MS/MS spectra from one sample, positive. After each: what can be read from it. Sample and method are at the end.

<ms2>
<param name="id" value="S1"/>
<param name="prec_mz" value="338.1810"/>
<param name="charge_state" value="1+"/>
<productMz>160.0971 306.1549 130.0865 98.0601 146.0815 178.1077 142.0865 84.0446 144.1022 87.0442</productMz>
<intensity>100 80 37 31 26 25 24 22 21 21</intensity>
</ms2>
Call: The ion is C14H28NO8+. Class: Organooxygen compounds. (p = 1.00). tR 1.1 min.
Peaks:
  84.0446 C4H6NO+
  87.0442 C4H7O2+
  98.0601 C5H8NO+
  130.0865 C6H12NO2+
  142.0865 C7H12NO2+
  144.1022 C7H14NO2+
  146.0815 C6H12NO3+
  160.0971 C7H14NO3+
  178.1077 C7H16NO4+
  306.1549 C13H24NO7+ (loss of CH4O)

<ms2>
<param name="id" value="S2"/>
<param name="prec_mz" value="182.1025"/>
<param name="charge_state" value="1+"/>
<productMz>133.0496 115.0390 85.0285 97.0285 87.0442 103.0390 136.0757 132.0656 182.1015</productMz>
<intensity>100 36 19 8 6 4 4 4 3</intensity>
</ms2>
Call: C6H16NO5+; most likely C6H12O5 as [M+NH4]+. No structure assigned. Class: Organooxygen compounds. (p = 0.98). tR 0.9 min.
Ranked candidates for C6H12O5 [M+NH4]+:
  Methyl alpha-arabinofuranoside, COC1OC(CO)C(O)C1O, p=0.23
  COC1OCC(O)C(O)C1O, p=0.21
  2-(hydroxymethyl)-2-methoxyoxolane-3,4-diol, COC1(CO)OCC(O)C1O, p=0.03
  4-(hydroxymethyl)-2-methoxyoxolane-3,4-diol, COC1OCC(O)(CO)C1O (in silico), p=0.03
  not listed, p=0.50
Peaks:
  85.0285 C4H5O2+ (loss of C2H11NO3)
  87.0442 C4H7O2+ (loss of C2H9NO3)
  97.0285 C5H5O2+ (loss of CH11NO3)
  103.0390 C4H7O3+ (loss of C2H9NO2)
  115.0390 C5H7O3+ (loss of CH9NO2)
  133.0496 C5H9O4+ (loss of CH7NO)
  182.1015 C6H16NO5+ (precursor)

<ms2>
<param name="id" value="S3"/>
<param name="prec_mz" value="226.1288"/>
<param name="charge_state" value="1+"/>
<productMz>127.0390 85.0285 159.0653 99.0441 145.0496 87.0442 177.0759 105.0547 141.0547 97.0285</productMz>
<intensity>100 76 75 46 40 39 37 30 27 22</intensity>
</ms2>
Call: C8H20NO6+; most likely C8H16O6 as [M+NH4]+. No structure assigned. Class: Organooxygen compounds. (p = 1.00). tR 1.0 min.
Peaks:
  85.0285 C4H5O2+
  87.0442 C4H7O2+
  97.0285 C5H5O2+
  99.0441 C5H7O2+
  105.0547 C4H9O3+
  127.0390 C6H7O3+ (loss of C2H13NO3)
  141.0547 C7H9O3+ (loss of CH11NO3)
  145.0496 C6H9O4+ (loss of C2H11NO2)
  159.0653 C7H11O4+ (loss of CH9NO2)
  177.0759 C7H13O5+ (loss of CH7NO)

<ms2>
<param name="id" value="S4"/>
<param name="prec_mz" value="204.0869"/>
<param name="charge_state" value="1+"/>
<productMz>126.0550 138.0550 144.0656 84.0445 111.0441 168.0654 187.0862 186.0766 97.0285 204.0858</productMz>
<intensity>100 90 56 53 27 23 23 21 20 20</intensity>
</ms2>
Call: The ion is C8H14NO5+. (p = 1.00). tR 1.0 min.
Peaks:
  84.0445 C4H6NO+
  97.0285 C5H5O2+
  111.0441 C6H7O2+ (loss of C2H7NO3)
  126.0550 C6H8NO2+ (loss of C2H6O3)
  138.0550 C7H8NO2+ (loss of CH6O3)
  144.0656 C6H10NO3+ (loss of C2H4O2)
  168.0654 C8H10NO3+ (loss of 2 H2O)
  186.0766 C8H12NO4+ (loss of H2O)
  204.0858 C8H14NO5+ (precursor)

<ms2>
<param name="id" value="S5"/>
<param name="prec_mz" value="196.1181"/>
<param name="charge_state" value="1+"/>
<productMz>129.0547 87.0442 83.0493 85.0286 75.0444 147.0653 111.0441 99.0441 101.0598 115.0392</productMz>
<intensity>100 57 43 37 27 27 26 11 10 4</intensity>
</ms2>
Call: C7H18NO5+; most likely C7H14O5 as [M+NH4]+. No structure assigned. (p = 0.94). tR 0.9 min.
Ranked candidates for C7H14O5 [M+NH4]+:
  2-(dimethoxymethyl)oxolane-3,4-diol, COC(OC)C1OCC(O)C1O, p=0.04
  5-(hydroxymethyl)-2,4-dimethoxyoxolan-3-ol, COC1OC(CO)C(OC)C1O, p=0.03
  2-(hydroxymethyl)-4,5-dimethoxyoxolan-3-ol, COC1OC(CO)C(O)C1OC, p=0.03
  not listed, p=0.90
Peaks:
  75.0444 C3H7O2+
  83.0493 C5H7O+
  85.0286 C4H5O2+
  87.0442 C4H7O2+
  99.0441 C5H7O2+ (loss of C2H11NO3)
  101.0598 C5H9O2+ (loss of C2H9NO3)
  111.0441 C6H7O2+ (loss of CH11NO3)
  115.0392 C5H7O3+ (loss of C2H11NO2)
  129.0547 C6H9O3+ (loss of CH9NO2)
  147.0653 C6H11O4+ (loss of CH7NO)

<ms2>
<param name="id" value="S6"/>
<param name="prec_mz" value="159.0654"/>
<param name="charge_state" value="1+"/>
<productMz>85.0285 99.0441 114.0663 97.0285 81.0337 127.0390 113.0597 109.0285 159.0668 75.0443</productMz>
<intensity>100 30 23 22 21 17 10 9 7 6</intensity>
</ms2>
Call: The ion is C7H11O4+. Possibly formed in the source. (p = 1.00). tR 0.9 min.
Peaks:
  75.0443 C3H7O2+ (loss of C4H4O2)
  81.0337 C5H5O+ (loss of C2H6O3)
  85.0285 C4H5O2+ (loss of C3H6O2)
  97.0285 C5H5O2+ (loss of C2H6O2)
  99.0441 C5H7O2+ (loss of C2H4O2)
  109.0285 C6H5O2+ (loss of CH6O2)
  113.0597 C6H9O2+ (loss of CH2O2)
  127.0390 C6H7O3+ (loss of CH4O)
  159.0668 C7H11O4+ (precursor)

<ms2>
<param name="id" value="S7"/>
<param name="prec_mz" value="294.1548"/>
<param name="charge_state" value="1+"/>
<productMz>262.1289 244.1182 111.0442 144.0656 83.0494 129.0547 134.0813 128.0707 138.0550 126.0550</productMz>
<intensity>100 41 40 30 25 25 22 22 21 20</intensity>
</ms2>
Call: The ion is C12H24NO7+. Class: Organooxygen compounds. (p = 1.00). tR 1.0 min.
Peaks:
  83.0494 C5H7O+
  111.0442 C6H7O2+
  126.0550 C6H8NO2+
  128.0707 C6H10NO2+
  129.0547 C6H9O3+
  134.0813 C5H12NO3+
  138.0550 C7H8NO2+
  144.0656 C6H10NO3+
  244.1182 C11H18NO5+ (loss of CH6O2)
  262.1289 C11H20NO6+ (loss of CH4O)

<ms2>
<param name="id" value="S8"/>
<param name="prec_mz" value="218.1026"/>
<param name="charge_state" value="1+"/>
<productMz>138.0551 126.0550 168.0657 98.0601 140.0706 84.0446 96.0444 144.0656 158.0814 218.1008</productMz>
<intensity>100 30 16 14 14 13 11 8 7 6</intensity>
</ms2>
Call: The ion is C9H16NO5+. Class: Organooxygen compounds. (p = 1.00). tR 0.9 min.
Peaks:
  84.0446 C4H6NO+
  96.0444 C5H6NO+
  98.0601 C5H8NO+
  126.0550 C6H8NO2+ (loss of C3H8O3)
  138.0551 C7H8NO2+ (loss of C2H8O3)
  140.0706 C7H10NO2+ (loss of C2H6O3)
  144.0656 C6H10NO3+ (loss of C3H6O2)
  158.0814 C7H12NO3+ (loss of C2H4O2)
  168.0657 C8H10NO3+ (loss of CH6O2)
  218.1008 C9H16NO5+ (precursor)

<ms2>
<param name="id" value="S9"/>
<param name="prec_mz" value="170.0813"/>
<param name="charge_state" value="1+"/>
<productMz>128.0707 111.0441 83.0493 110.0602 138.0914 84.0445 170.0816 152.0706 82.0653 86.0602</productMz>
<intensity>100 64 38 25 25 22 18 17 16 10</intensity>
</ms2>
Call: The ion is C8H12NO3+. Possibly formed in the source. (p = 1.00). tR 1.0 min.
Peaks:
  82.0653 C5H8N+ (loss of C3H4O3)
  83.0493 C5H7O+ (loss of C3H5NO2)
  84.0445 C4H6NO+ (loss of C4H6O2)
  86.0602 C4H8NO+ (loss of C4H4O2)
  110.0602 C6H8NO+ (loss of C2H4O2)
  111.0441 C6H7O2+ (loss of C2H5NO)
  128.0707 C6H10NO2+ (loss of C2H2O)
  152.0706 C8H10NO2+ (loss of H2O)
  170.0816 C8H12NO3+ (precursor)

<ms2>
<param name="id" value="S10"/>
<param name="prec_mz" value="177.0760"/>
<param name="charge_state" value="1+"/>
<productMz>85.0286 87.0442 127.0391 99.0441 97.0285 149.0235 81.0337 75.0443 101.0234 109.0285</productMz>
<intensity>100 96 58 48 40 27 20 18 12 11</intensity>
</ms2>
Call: The ion is C7H13O5+. Possibly formed in the source. (p = 1.00). tR 0.9 min.
Peaks:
  75.0443 C3H7O2+
  81.0337 C5H5O+ (loss of C2H8O4)
  85.0286 C4H5O2+ (loss of C3H8O3)
  87.0442 C4H7O2+ (loss of C3H6O3)
  97.0285 C5H5O2+ (loss of C2H8O3)
  99.0441 C5H7O2+ (loss of C2H6O3)
  101.0234 C4H5O3+ (loss of C3H8O2)
  109.0285 C6H5O2+ (loss of CH8O3)
  127.0391 C6H7O3+ (loss of CH6O2)

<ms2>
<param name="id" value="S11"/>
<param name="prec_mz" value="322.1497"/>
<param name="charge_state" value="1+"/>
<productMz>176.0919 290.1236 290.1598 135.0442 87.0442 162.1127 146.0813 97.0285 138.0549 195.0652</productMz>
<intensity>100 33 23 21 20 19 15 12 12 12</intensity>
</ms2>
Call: The ion is C13H24NO8+. (p = 0.90). tR 1.0 min.
Peaks:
  87.0442 C4H7O2+
  97.0285 C5H5O2+
  135.0442 C8H7O2+
  138.0549 C7H8NO2+
  146.0813 C6H12NO3+
  162.1127 C7H16NO3+
  176.0919 C7H14NO4+
  195.0652 C10H11O4+
  290.1236 C12H20NO7+ (loss of CH4O)

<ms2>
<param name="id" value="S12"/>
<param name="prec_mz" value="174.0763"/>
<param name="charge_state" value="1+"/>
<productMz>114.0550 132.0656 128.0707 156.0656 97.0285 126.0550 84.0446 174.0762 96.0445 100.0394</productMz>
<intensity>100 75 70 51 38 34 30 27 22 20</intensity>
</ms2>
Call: C7H12NO4+; most likely C7H11NO4 as [M+H]+. No structure assigned. (p = 0.96). tR 0.9 min.
Peaks:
  84.0446 C4H6NO+ (loss of C3H6O3)
  96.0445 C5H6NO+ (loss of C2H6O3)
  97.0285 C5H5O2+ (loss of C2H7NO2)
  100.0394 C4H6NO2+ (loss of C3H6O2)
  114.0550 C5H8NO2+ (loss of C2H4O2)
  126.0550 C6H8NO2+ (loss of CH4O2)
  128.0707 C6H10NO2+ (loss of CH2O2)
  132.0656 C5H10NO3+ (loss of C2H2O)
  156.0656 C7H10NO3+ (loss of H2O)
  174.0762 C7H12NO4+ (precursor)

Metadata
Source given for the study: environmental samples
Acquired on: Q Exactive
Study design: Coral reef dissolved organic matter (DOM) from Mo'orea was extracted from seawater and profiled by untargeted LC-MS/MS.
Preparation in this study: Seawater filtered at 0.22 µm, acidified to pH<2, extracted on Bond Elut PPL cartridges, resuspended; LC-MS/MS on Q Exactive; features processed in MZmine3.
Material: seawater DOM (PPL extract)
Method: Q Exactive LC-MS/MS, PPL extract
Setting: coral reef, Mo'orea
Dataset: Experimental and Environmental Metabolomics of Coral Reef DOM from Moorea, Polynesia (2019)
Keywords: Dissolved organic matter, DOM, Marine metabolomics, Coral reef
